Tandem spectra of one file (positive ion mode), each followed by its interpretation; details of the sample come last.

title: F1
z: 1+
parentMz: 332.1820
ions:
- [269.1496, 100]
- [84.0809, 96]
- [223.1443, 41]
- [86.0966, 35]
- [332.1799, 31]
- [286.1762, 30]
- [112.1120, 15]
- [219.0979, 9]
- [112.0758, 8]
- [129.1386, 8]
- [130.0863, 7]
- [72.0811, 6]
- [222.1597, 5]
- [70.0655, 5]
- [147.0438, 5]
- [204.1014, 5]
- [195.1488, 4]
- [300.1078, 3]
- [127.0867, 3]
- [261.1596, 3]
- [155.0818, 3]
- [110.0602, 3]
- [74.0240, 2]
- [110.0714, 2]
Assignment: C14H26N3O6+; most likely C14H25N3O6 as [M+H]+. No structure assigned. Class: Carboxylic acids and derivatives. Elutes at 2.5 min.
Assigned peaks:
  70.0655 = C4H8N+
  72.0811 = C4H10N+
  84.0809 = C5H10N+
  86.0966 = C5H12N+
  112.0758 = C6H10NO+
  112.1120 = C7H14N+
  129.1386 = C7H17N2+
  130.0863 = C6H12NO2+
  147.0438 = C9H7O2+ (loss of C5H19N3O4)
  195.1488 = C11H19N2O+ (loss of C3H7NO5)
  204.1014 = C12H14NO2+ (loss of C2H12N2O4)
  219.0979 = C8H15N2O5+ (loss of C6H11NO)
  222.1597 = C12H20N3O+ (loss of C2H6O5)
  223.1443 = C12H19N2O2+ (loss of C2H7NO4)
  269.1496 = C13H21N2O4+ (loss of CH5NO2)
  286.1762 = C13H24N3O4+ (loss of CH2O2)
  332.1799 = C14H26N3O6+ (precursor)

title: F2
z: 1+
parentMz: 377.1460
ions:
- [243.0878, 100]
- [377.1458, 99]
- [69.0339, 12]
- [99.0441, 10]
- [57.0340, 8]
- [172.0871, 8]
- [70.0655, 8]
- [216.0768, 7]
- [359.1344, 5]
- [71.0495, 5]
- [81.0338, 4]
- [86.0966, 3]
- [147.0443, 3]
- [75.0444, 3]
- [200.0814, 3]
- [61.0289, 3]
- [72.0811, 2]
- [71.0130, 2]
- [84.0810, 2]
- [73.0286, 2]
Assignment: Riboflavin, C17H20N4O6, [M+H]+, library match (level 2). SMILES Cc1cc2nc3c(=O)[nH]c(=O)nc-3n(CC(O)C(O)C(O)CO)c2cc1C. Belongs to Organoheterocyclic compounds > Pteridines and derivatives. Elutes at 2.5 min.
Assigned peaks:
  57.0340 = C3H5O+
  61.0289 = C2H5O2+
  69.0339 = C4H5O+
  71.0130 = C3H3O2+
  71.0495 = C4H7O+
  73.0286 = C3H5O2+
  75.0444 = C3H7O2+
  81.0338 = C5H5O+
  99.0441 = C5H7O2+
  172.0871 = C10H10N3+
  200.0814 = C11H10N3O+ (loss of C6H11NO5)
  216.0768 = C11H10N3O2+ (loss of C6H11NO4)
  243.0878 = C12H11N4O2+ from *n1c2nc(=O)[nH]c(=O)c-2nc2cc(C)c(C)cc21
  359.1344 = C17H19N4O5+ (loss of H2O)
  377.1458 = C17H21N4O6+ (precursor)

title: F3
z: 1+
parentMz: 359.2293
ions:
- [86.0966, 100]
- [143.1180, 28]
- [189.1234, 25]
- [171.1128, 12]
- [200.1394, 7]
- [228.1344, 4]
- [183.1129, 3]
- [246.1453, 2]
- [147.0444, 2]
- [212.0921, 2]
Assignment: C16H31N4O5+; most likely C16H30N4O5 as [M+H]+. No structure assigned. Class: Polypeptides. Elutes at 2.6 min.
Assigned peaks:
  86.0966 = C5H12N+
  143.1180 = C7H15N2O+
  171.1128 = C8H15N2O2+ (loss of C8H16N2O3)
  189.1234 = C8H17N2O3+ (loss of C8H14N2O2)
  200.1394 = C9H18N3O2+ (loss of C7H13NO3)
  228.1344 = C10H18N3O3+ (loss of C6H13NO2)

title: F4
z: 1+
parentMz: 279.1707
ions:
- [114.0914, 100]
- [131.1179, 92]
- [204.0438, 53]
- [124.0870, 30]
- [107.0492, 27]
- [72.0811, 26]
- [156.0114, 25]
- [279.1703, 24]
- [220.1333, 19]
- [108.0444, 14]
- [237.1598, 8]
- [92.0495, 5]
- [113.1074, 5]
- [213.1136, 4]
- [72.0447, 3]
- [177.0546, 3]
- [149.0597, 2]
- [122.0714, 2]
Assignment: C15H23N2O3+; most likely C15H22N2O3 as [M+H]+. No structure assigned. Class: Phenols. Elutes at 2.3 min.
Assigned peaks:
  72.0811 = C4H10N+
  92.0495 = C6H6N+ (loss of C9H17NO3)
  107.0492 = C7H7O+ (loss of C8H16N2O2)
  108.0444 = C6H6NO+ (loss of C9H17NO2)
  113.1074 = C6H13N2+ (loss of C9H10O3)
  114.0914 = C6H12NO+ (loss of C9H11NO2)
  131.1179 = C6H15N2O+ (loss of C9H8O2)
  220.1333 = C13H18NO2+ (loss of C2H5NO)
  237.1598 = C13H21N2O2+ (loss of C2H2O)
  279.1703 = C15H23N2O3+ (precursor)
Ranked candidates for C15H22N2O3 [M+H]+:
  CC(=O)NCCCCNC(=O)CCc1ccccc1O (in silico): 0.13
  CC(=O)NCCCCNC(=O)CCc1ccc(O)cc1 (in silico): 0.03
  something else: 0.84

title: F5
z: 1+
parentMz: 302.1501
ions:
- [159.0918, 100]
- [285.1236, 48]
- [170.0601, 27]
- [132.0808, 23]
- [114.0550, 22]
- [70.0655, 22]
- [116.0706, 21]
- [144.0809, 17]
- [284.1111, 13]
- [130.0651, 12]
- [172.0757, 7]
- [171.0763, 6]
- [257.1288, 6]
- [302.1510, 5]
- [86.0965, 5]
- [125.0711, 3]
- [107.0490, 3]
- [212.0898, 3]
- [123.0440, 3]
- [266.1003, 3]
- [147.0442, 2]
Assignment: Level 3: C16H19N3O3 | [M+H]+ | trp-pro or isomer | NC(Cc1c[nH]c2ccccc12)C(=O)N1CCCC1C(=O)O. (Carboxylic acids and derivatives). Elutes at 2.6 min.
Assigned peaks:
  132.0808 = C9H10N+ (loss of C7H10N2O3)
  144.0809 = C10H10N+ (loss of C6H10N2O3)
  159.0918 = C10H11N2+ (loss of C6H9NO3)
  170.0601 = C11H8NO+ (loss of C5H12N2O2)
  257.1288 = C15H17N2O2+ (loss of CH3NO)
  285.1236 = C16H17N2O3+ (loss of NH3)
  302.1510 = C16H20N3O3+ (precursor)

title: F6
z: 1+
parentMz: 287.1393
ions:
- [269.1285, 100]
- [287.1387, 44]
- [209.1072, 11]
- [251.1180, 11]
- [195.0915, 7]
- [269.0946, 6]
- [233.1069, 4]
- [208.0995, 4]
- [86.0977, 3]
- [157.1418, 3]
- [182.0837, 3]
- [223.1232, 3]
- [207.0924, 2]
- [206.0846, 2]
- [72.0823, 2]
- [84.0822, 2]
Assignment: C16H19N2O3+; most likely C16H18N2O3 as [M+H]+. No structure assigned. Class: Harmala alkaloids. Elutes at 2.5 min.
Assigned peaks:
  195.0915 = C13H11N2+ (loss of C3H8O3)
  209.1072 = C14H13N2+ (loss of C2H6O3)
  233.1069 = C16H13N2+ (loss of 3 H2O)
  251.1180 = C16H15N2O+ (loss of 2 H2O)
  269.1285 = C16H17N2O2+ (loss of H2O)
  287.1387 = C16H19N2O3+ (precursor)
Ranked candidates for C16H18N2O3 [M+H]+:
  OCC(O)C(O)CCc1nccc2c1[nH]c1ccccc12 (in silico): 0.11
  something else: 0.89

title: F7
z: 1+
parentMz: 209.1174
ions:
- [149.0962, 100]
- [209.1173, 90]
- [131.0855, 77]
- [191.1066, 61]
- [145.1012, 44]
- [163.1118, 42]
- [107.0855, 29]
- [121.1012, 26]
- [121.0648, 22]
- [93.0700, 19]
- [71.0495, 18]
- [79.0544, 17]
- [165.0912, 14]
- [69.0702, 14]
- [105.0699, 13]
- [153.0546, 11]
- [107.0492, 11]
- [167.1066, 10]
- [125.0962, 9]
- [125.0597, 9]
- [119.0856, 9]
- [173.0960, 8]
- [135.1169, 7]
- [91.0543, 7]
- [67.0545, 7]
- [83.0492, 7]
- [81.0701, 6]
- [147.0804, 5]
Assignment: The ion is C12H17O3+. Elutes at 2.6 min.
Assigned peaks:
  67.0545 = C5H7+ (loss of C7H10O3)
  69.0702 = C5H9+ (loss of C7H8O3)
  71.0495 = C4H7O+ (loss of C8H10O2)
  79.0544 = C6H7+ (loss of C6H10O3)
  81.0701 = C6H9+ (loss of C6H8O3)
  83.0492 = C5H7O+ (loss of C7H10O2)
  91.0543 = C7H7+ (loss of C5H10O3)
  93.0700 = C7H9+ (loss of C5H8O3)
  105.0699 = C8H9+ (loss of C4H8O3)
  107.0492 = C7H7O+ (loss of C5H10O2)
  107.0855 = C8H11+ (loss of C4H6O3)
  119.0856 = C9H11+ (loss of C3H6O3)
  121.0648 = C8H9O+ (loss of C4H8O2)
  125.0597 = C7H9O2+ (loss of C5H8O)
  125.0962 = C8H13O+ (loss of C4H4O2)
  131.0855 = C10H11+ (loss of C2H6O3)
  145.1012 = C11H13+ (loss of CH2O2 + H2O)
  147.0804 = C10H11O+ (loss of C2H6O2)
  149.0962 = C10H13O+ (loss of C2H4O2)
  153.0546 = C8H9O3+ (loss of C4H8)
  163.1118 = C11H15O+ (loss of CH2O2)
  165.0912 = C10H13O2+ (loss of C2H4O)
  167.1066 = C10H15O2+ (loss of C2H2O)
  173.0960 = C12H13O+ (loss of 2 H2O)
  191.1066 = C12H15O2+ (loss of H2O)
  209.1173 = C12H17O3+ (precursor)

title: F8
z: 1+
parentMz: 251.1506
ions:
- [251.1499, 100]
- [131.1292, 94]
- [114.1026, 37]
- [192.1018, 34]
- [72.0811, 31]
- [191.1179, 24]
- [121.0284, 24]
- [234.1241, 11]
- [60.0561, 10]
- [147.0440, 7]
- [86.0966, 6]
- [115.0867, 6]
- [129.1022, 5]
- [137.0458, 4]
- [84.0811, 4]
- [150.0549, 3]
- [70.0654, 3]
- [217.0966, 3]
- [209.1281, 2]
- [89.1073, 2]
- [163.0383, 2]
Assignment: The ion is C12H19N4O2+. Class: Benzene and substituted derivatives. Elutes at 2.6 min.
Assigned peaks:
  72.0811 = C4H10N+ (loss of C8H9N3O2)
  84.0811 = C5H10N+ (loss of C7H9N3O2)
  86.0966 = C5H12N+ (loss of C7H7N3O2)
  114.1026 = C5H12N3+ (loss of C7H7NO2)
  115.0867 = C5H11N2O+ (loss of C7H8N2O)
  121.0284 = C7H5O2+ (loss of C5H14N4)
  129.1022 = C6H13N2O+ (loss of C6H6N2O)
  131.1292 = C5H15N4+ (loss of C7H4O2)
  137.0458 = C5H5N4O+ (loss of C7H14O)
  147.0440 = C9H7O2+ (loss of C3H12N4)
  191.1179 = C11H15N2O+ (loss of CH4N2O)
  192.1018 = C11H14NO2+ (loss of CH5N3)
  234.1241 = C12H16N3O2+ (loss of NH3)
  251.1499 = C12H19N4O2+ (precursor)

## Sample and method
Source given for the study: environmental samples
Instrument: Q Exactive
Study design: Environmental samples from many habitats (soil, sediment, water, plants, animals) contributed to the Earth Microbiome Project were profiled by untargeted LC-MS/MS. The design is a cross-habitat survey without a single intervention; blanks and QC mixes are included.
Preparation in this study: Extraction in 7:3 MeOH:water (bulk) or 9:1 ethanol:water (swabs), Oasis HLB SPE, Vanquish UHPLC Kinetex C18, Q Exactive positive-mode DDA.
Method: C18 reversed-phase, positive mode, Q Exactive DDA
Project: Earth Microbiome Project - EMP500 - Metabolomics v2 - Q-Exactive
